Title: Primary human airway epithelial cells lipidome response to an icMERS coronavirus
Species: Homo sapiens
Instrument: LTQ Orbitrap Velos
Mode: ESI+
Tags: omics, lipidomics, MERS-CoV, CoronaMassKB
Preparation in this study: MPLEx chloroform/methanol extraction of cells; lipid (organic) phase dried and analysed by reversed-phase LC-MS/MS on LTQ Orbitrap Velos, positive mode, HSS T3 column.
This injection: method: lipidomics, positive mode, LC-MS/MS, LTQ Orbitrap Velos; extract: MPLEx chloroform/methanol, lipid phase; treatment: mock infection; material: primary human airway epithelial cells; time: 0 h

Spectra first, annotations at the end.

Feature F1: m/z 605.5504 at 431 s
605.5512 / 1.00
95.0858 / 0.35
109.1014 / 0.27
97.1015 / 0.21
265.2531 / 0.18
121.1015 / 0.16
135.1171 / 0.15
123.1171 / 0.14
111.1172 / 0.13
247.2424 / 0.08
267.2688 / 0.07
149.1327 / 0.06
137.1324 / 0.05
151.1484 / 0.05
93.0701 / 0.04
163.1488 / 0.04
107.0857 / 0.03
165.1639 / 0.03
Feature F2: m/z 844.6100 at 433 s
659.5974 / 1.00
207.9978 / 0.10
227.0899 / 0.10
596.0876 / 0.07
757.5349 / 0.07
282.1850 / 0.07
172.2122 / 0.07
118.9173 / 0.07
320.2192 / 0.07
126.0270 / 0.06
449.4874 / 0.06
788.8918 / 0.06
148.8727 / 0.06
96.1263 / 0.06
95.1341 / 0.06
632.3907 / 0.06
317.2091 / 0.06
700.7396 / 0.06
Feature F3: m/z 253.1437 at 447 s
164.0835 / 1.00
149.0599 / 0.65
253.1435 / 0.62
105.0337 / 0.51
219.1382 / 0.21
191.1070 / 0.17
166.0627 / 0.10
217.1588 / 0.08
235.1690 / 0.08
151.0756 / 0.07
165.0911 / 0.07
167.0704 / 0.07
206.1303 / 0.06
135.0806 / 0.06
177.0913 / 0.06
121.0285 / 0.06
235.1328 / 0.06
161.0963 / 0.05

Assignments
F1 (605.5504): Composition C39H73O4+; not identified further. Likely class: Glycerolipids.
Peaks: m/z 93.0701 C7H9+ | m/z 95.0858 C7H11+ | m/z 97.1015 C7H13+ | m/z 107.0857 C8H11+ | m/z 109.1014 C8H13+ | m/z 111.1172 C8H15+ | m/z 121.1015 C9H13+ | m/z 123.1171 C9H15+ | m/z 135.1171 C10H15+ | m/z 137.1324 C10H17+ | m/z 149.1327 C11H17+ | m/z 151.1484 C11H19+ | m/z 163.1488 C12H19+ | m/z 165.1639 C12H21+ | m/z 247.2424 C18H31+ | m/z 265.2531 C18H33O+ | m/z 267.2688 C18H35O+ | m/z 605.5512 C39H73O4+ precursor
F2 (844.6100): Lipid: PS 40:2 (C46H86NO10P, [M+H]+).
Peaks: m/z 632.3907 C32H59NO9P+ | m/z 659.5974 C43H79O4+ | m/z 757.5349 C42H78O9P+ (loss of C4H9NO)
F3 (253.1437): C14H21O4+; most likely C14H20O4 as [M+H]+. No structure assigned.
Peaks: m/z 105.0337 C7H5O+ | m/z 121.0285 C7H5O2+ | m/z 135.0806 C9H11O+ | m/z 149.0599 C9H9O2+ | m/z 151.0756 C9H11O2+ | m/z 161.0963 C11H13O+ (loss of C3H8O3) | m/z 164.0835 C10H12O2+• | m/z 165.0911 C10H13O2+ (loss of C4H8O2) | m/z 166.0627 C9H10O3+• | m/z 167.0704 C9H11O3+ (loss of C5H10O) | m/z 177.0913 C11H13O2+ (loss of C3H8O2) | m/z 191.1070 C12H15O2+ (loss of C2H6O2) | m/z 235.1328 C14H19O3+ (loss of H2O) | m/z 253.1435 C14H21O4+ precursor
